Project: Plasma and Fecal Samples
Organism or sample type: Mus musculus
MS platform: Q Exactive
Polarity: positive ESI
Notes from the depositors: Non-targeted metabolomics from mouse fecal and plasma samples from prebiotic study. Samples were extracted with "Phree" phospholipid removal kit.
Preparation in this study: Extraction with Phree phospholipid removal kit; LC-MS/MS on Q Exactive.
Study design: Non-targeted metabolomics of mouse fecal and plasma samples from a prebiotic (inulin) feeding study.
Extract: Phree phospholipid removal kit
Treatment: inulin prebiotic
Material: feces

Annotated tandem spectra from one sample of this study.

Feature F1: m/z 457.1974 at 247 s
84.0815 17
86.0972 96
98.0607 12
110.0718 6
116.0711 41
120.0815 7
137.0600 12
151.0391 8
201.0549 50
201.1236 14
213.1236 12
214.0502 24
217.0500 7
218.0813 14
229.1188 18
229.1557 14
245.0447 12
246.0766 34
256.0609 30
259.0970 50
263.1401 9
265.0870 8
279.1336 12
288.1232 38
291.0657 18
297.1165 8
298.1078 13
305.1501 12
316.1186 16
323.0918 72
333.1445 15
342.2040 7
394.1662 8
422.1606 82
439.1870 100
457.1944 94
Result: No confident match or formula.

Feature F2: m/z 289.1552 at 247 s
81.0705 2 C6H9+
84.0816 3 C5H10N+
86.0972 3 C5H12N+
105.0705 3 C8H9+ (loss of C8H12N2O3)
112.1124 3 C7H14N+ (loss of C9H7NO3)
130.0654 9 C9H8N+ (loss of C7H13NO3)
144.1022 11 C7H14NO2+ (loss of C9H7NO)
156.1022 5 C8H14NO2+ (loss of C8H7NO)
158.0603 31 C10H8NO+ (loss of C6H13NO2)
160.0760 8 C10H10NO+ (loss of C6H11NO2)
175.0869 7 C10H11N2O+ (loss of C6H10O2)
187.0875 3 C11H11N2O+ (loss of C5H10O2)
204.0661 3 C11H10NO3+ (loss of C5H11N)
243.1496 50 C15H19N2O+ (loss of CH2O2)
271.1455 2 C16H19N2O2+ (loss of H2O)
289.1550 100 C16H21N2O3+ (precursor)
Result: Likely formula C16H20N2O3 ([M+H]+, ion C16H21N2O3+). Likely class: Carboxylic acids and derivatives.

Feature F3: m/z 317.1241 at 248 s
84.0815 9 C5H10N+
86.0972 5 C5H12N+
120.0813 5 C8H10N+ (loss of C7H7N3O4)
140.1437 15
158.1180 4
165.1389 12
198.1033 5 C12H12N3+ (loss of C3H5NO4)
214.0979 11 C12H12N3O+ (loss of C3H5NO3)
228.1136 20 C13H14N3O+ (loss of C2H3NO3)
268.0958 4
274.1187 12 C14H16N3O3+ (loss of HNCO)
285.0985 11 C14H13N4O3+ (loss of CH4O)
299.1141 100 C15H15N4O3+ (loss of H2O)
317.1240 4 C15H17N4O4+ (precursor)
Result: Likely formula C15H16N4O4 ([M+H]+, ion C15H17N4O4+).

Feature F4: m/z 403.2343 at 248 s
84.0816 5 C5H10N+
86.0971 6 C5H12N+
146.0603 12 C9H8NO+
159.0919 11 C10H11N2+
171.1495 100 C9H19N2O+
188.0709 98 C11H10NO2+
199.1444 41 C10H19N2O2+
205.0975 57 C11H13N2O2+ (loss of C10H18N2O2)
304.1664 8 C16H22N3O3+ (loss of C5H9NO)
403.2307 20 C21H31N4O4+ (precursor)
Result: Likely formula C21H30N4O4 ([M+H]+, ion C21H31N4O4+).
Possible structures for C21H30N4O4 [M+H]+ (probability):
- CC(C)C(N)C(=O)NC(C(=O)NC(Cc1c[nH]c2ccccc12)C(=O)O)C(C)C 30%
- not listed 70%

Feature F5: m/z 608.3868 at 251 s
86.0972 5
87.0448 13 C4H7O2+
89.0604 100 C4H9O2+
131.0706 5 C6H11O3+
133.0862 70 C6H13O3+
177.1125 20 C8H17O4+
591.3590 7 C26H55O14+ (loss of NH3)
Result: Composition C26H58NO14+; not identified further.

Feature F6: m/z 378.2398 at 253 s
86.0971 100 C5H12N+
120.0811 8 C8H10N+
166.0865 9 C9H12NO2+
185.1651 93 C10H21N2O+ (loss of C10H11NO3)
213.1600 31 C11H21N2O2+ (loss of C9H11NO2)
258.1067 5
324.2003 6
Result: Likely formula C20H31N3O4 ([M+H]+, ion C20H32N3O4+). Likely class: Polypeptides.
Possible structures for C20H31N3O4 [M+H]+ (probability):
- Ile-Val-Phe, CCC(C)C(N)C(=O)NC(C(=O)NC(Cc1ccccc1)C(=O)O)C(C)C 44%
- Leu-Val-Phe, CC(C)CC(N)C(=O)NC(C(=O)NC(Cc1ccccc1)C(=O)O)C(C)C 4%
- Val-Ile-Phe, CCC(C)C(NC(=O)C(N)C(C)C)C(=O)NC(Cc1ccccc1)C(=O)O 3%
- not listed 49%

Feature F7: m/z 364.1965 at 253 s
81.0342 5 C5H5O+
86.0970 5 C5H12N+
97.0291 6 C5H5O2+
99.0446 6 C5H7O2+
117.0549 5 C5H9O3+
136.0619 16
157.1102 5
184.1334 13 C10H18NO2+ (loss of C6H12O6)
201.1363 21
202.1440 31 C10H20NO3+ (loss of C6H10O5)
214.1444 7 C11H20NO3+ (loss of C5H10O5)
216.1603 4 C11H22NO3+ (loss of C5H8O5)
220.1544 9 C10H22NO4+ (loss of C6H8O4)
221.1651 6
228.1600 5 C12H22NO3+ (loss of C4H8O5)
232.1545 8 C11H22NO4+ (loss of C5H8O4)
240.0867 4
311.0912 5
328.1757 29 C16H26NO6+ (loss of 2 H2O)
346.1864 100 C16H28NO7+ (loss of H2O)
364.1977 41 C16H30NO8+ (precursor)
Result: Ion C16H30NO8+; neutral C16H29NO8, RDBE 3; structure open.

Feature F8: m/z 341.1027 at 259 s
84.0815 5
86.0971 5
105.0705 4 C8H9+
164.1072 5
205.0649 5 C15H9O+ (loss of C4H8O5)
219.0809 5 C16H11O+ (loss of C3H6O5)
233.0600 5 C16H9O2+ (loss of C3H8O4)
234.0677 6
237.0913 34 C16H13O2+ (loss of C3H4O4)
247.0758 8 C17H11O2+ (loss of C2H6O4)
250.0629 9
263.0708 7 C17H11O3+ (loss of C2H6O3)
265.0862 100 C17H13O3+ (loss of C2H4O3)
282.0894 7
291.0654 19 C18H11O4+ (loss of CH6O2)
297.1124 37 C18H17O4+ (loss of CO2)
308.0684 6
323.0917 33 C19H15O5+ (loss of H2O)
323.1933 8
341.1044 5 C19H17O6+ (precursor)
Result: Likely formula C19H16O6 ([M+H]+, ion C19H17O6+).

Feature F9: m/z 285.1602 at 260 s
86.0972 2 C5H12N+ (loss of C12H9NO2)
87.0447 11 C4H7O2+ (loss of C13H14N2)
105.0704 6 C8H9+ (loss of C9H12N2O2)
116.0711 6 C5H10NO2+ (loss of C12H11N)
121.0652 2 C8H9O+ (loss of C9H12N2O)
142.1230 2 C8H16NO+ (loss of C9H5NO)
199.1233 43 C13H15N2+ (loss of C4H6O2)
267.2171 2
285.1598 100 C17H21N2O2+ (precursor)
Result: Composition C17H21N2O2+; not identified further.

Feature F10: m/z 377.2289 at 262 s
81.0342 4 C5H5O+
86.0971 22 C5H12N+
138.1279 5 C9H16N+
164.1072 32 C10H14NO+
166.1228 17 C10H16NO+
182.1178 10 C10H16NO2+ (loss of C7H17NO5)
200.1284 36 C10H18NO3+ (loss of C7H15NO4)
210.1127 9
245.1862 6 C12H25N2O3+ (loss of C5H8O4)
255.1704 8 C13H23N2O3+ (loss of C4H10O4)
277.1913 8 C16H25N2O2+ (loss of CH8O5)
295.2017 8 C16H27N2O3+ (loss of CH6O4)
323.1968 100 C17H27N2O4+ (loss of 3 H2O)
341.2074 9 C17H29N2O5+ (loss of 2 H2O)
359.2181 10 C17H31N2O6+ (loss of H2O)
Result: Likely formula C17H32N2O7 ([M+H]+, ion C17H33N2O7+).

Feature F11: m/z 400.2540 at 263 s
87.0447 7 C4H7O2+
103.0395 100 C4H7O3+
147.0655 5 C6H11O4+
163.0967 7 C7H15O4+
191.0916 12 C8H15O5+
254.1504 4
Result: Likely formula C17H34O9 ([M+NH4]+, ion C17H38NO9+).

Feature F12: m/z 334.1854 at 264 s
81.0342 4 C5H5O+
87.0447 4 C4H7O2+
97.0290 4 C5H5O2+
114.0555 3 C5H8NO2+
128.0710 4 C6H10NO2+
146.0811 3 C6H12NO3+ (loss of C9H16O4)
157.1102 3
166.1228 4 C10H16NO+ (loss of C5H12O6)
184.1335 21 C10H18NO2+ (loss of C5H10O5)
186.1492 4 C10H20NO2+ (loss of C5H8O5)
198.1490 4 C11H20NO2+ (loss of C4H8O5)
201.1364 15
202.1441 35 C10H20NO3+ (loss of C5H8O4)
210.0762 4
220.1548 6 C10H22NO4+ (loss of C5H6O3)
228.0872 3
256.1548 4 C13H22NO4+ (loss of C2H6O3)
274.1659 4 C13H24NO5+ (loss of C2H4O2)
280.1547 3 C15H22NO4+ (loss of 3 H2O)
298.1652 35 C15H24NO5+ (loss of 2 H2O)
316.1759 72 C15H26NO6+ (loss of H2O)
316.2103 5
334.1857 100 C15H28NO7+ (precursor)
Result: Formula C15H27NO7 ([M+H]+), rings plus double bonds: 3. No structure assigned.
